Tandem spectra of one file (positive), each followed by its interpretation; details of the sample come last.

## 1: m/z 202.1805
62.061:23 = C2H8NO+
84.082:2 = C5H10N+ tetrahydropyridinium (piperidine type)
85.065:6 = C5H9O+
102.092:72 = C5H12NO+
123.117:4 = C9H15+ (loss of C2H9NO2)
146.118:2 = C7H16NO2+ (loss of C4H8)
174.092:3
202.180:100 = C11H24NO2+ precursor
Best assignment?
[M+H]+ of 4-Hydroxy-1-(2-hydroxyethyl)-2,2,6,6-tetramethylpiperidine (C11H23NO2); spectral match. CC1(C)CC(O)CC(C)(C)N1CCO. Elutes at 0.7 min.

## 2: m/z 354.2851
59.050:24 = C3H7O+
87.045:12 = C4H7O2+
101.097:3
103.076:100 = C5H11O2+
119.071:4
163.133:3
175.133:4 = C9H19O3+
Best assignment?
C17H40NO6+; most likely C17H36O6 as [M+NH4]+. No structure assigned. Class: Organooxygen compounds. (p = 0.95). Elutes at 0.8 min.
Ranked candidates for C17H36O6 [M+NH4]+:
CCCCOCCOCCOCOCCOCCOCCCC, p=42%
other, p=58%

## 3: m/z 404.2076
59.061:4
69.034:12 = C4H5O+
83.050:4 = C5H7O+
93.070:11 = C7H9+
105.070:100 = C8H9+
106.074:6
111.045:4
119.049:5 = C8H7O+
121.065:43 = C8H9O+
129.055:6 = C6H9O3+
147.065:5 = C6H11O4+
267.123:5 = C14H19O5+
387.181:6 = C22H27O6+ (loss of NH3)
Annotation?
C22H30NO6+; most likely C22H26O6 as [M+NH4]+. No structure assigned. (p = 0.97). Elutes at 0.9 min.
Ranked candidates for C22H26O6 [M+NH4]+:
Cc1ccc(C2OC3COC(c4ccc(C)cc4)OC3C(C(O)CO)O2)cc1, p=47%
Cc1ccc(C2OCC(C(O)C(O)C3COC(c4ccc(C)cc4)O3)O2)cc1, p=9%
Cc1ccccc1C1OC2COC(c3ccccc3C)OC2C(C(O)CO)O1, p=4%
Cc1ccc(C2OCC(C3OC(c4ccc(C)cc4)OC3C(O)CO)O2)cc1, p=3%
other, p=37%

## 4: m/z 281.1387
57.034:12 = C3H5O+
61.029:11 = C2H5O2+
69.034:47 = C4H5O+
81.034:5 = C5H5O+
83.050:12 = C5H7O+
85.029:16 = C4H5O2+
91.040:8 = C3H7O3+
99.045:4
107.086:71 = C8H11+
111.045:12 = C6H7O2+
119.086:7 = C9H11+
129.055:8 = C6H9O3+
135.081:100 = C9H11O+
136.084:5
147.065:6 = C6H11O4+
149.024:39 = C8H5O3+
150.027:45
151.028:7
Annotation?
Composition C15H21O5+; not identified further. (p = 1.00). Elutes at 1.0 min.
Ranked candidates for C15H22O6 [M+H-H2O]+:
Cc1ccc(C2OC(CO)C(O)C(C(O)CO)O2)cc1C, p=27%
Cc1ccc(C2OCC(O)C(C(O)C(O)CO)O2)cc1C, p=9%
Cc1ccc(C2OCC(O)C(C(O)C(O)CO)O2)c(C)c1, p=7%
other, p=57%

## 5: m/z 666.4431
71.086:43 = C5H11+
87.045:24 = C4H7O2+
89.060:100 = C4H9O2+
91.055:5 = C7H7+
93.071:4 = C7H9+
119.086:5 = C9H11+
121.065:26 = C8H9O+
131.070:8 = C6H11O3+
133.086:50 = C6H13O3+
147.081:18 = C10H11O+
165.091:8 = C10H13O2+
175.097:5 = C8H15O4+
177.112:18 = C8H17O4+
191.144:28
235.169:29
279.195:9
649.417:27 = C33H61O12+ (loss of NH3)
666.443:38 = C33H64NO12+ precursor
Annotation?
Level 3: related to the [M+NH4]+ ion of Nonoxynol-9, CCCCCCCCCc1ccc(OCCOCCOCCOCCOCCOCCOCCOCCOCCO)cc1, with +O2 (+31.9898 Da). Formula C33H60O12, [M+NH4]+. The scaffold is a hypothesis. Elutes at 1.0 min.

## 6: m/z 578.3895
71.086:42 = C5H11+
87.045:17 = C4H7O2+
89.060:100 = C4H9O2+
102.128:9
104.071:11
121.065:38 = C8H9O+
133.086:58 = C6H13O3+
147.081:19 = C10H11O+
162.113:7 = C7H16NO3+
165.091:14 = C10H13O2+
177.113:19 = C8H17O4+
191.143:34 = C13H19O+
235.169:34
279.196:10 = C17H27O3+
311.127:18
561.365:52 = C29H53O10+ (loss of NH3)
562.369:7
578.393:31 = C29H56NO10+ precursor
Identity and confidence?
Composition C29H56NO10+; not identified further. (p = 0.97). Elutes at 1.0 min.

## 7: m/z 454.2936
59.061:14
60.082:3
86.097:17 = C5H12N+
102.128:6 = C6H16N+
104.108:8 = C5H14NO+
125.000:10 = C2H6O4P+
184.074:100 = C5H15NO4P+
454.294:9 = C21H45NO7P+ precursor
What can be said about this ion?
lysophosphatidylcholine; LPC 13:0; C21H44NO7P; [M+H]+. Elutes at 1.1 min.

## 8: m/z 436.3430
57.071:12 = C4H9+
59.061:9
71.086:24 = C5H11+
85.102:6 = C6H13+
86.097:9
87.045:6 = C4H7O2+
88.113:20
89.060:25
92.090:4
102.129:7
113.133:4
133.086:15
147.081:6 = C10H11O+
149.024:100 = C8H5O3+
150.027:5
167.034:16 = C8H7O4+
177.113:5
239.149:3
What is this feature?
Composition C26H46NO4+; not identified further. Class: Benzene and substituted derivatives. (p = 0.94). Elutes at 1.1 min.

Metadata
Organism or sample type: Homo sapiens
Run details: method: positive mode (ESI+); material: plasma; extract: chloroform/methanol (2:1)
Study: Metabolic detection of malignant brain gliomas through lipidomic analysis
Tags: Malignant brain gliomas, Lipidomics
MassIVE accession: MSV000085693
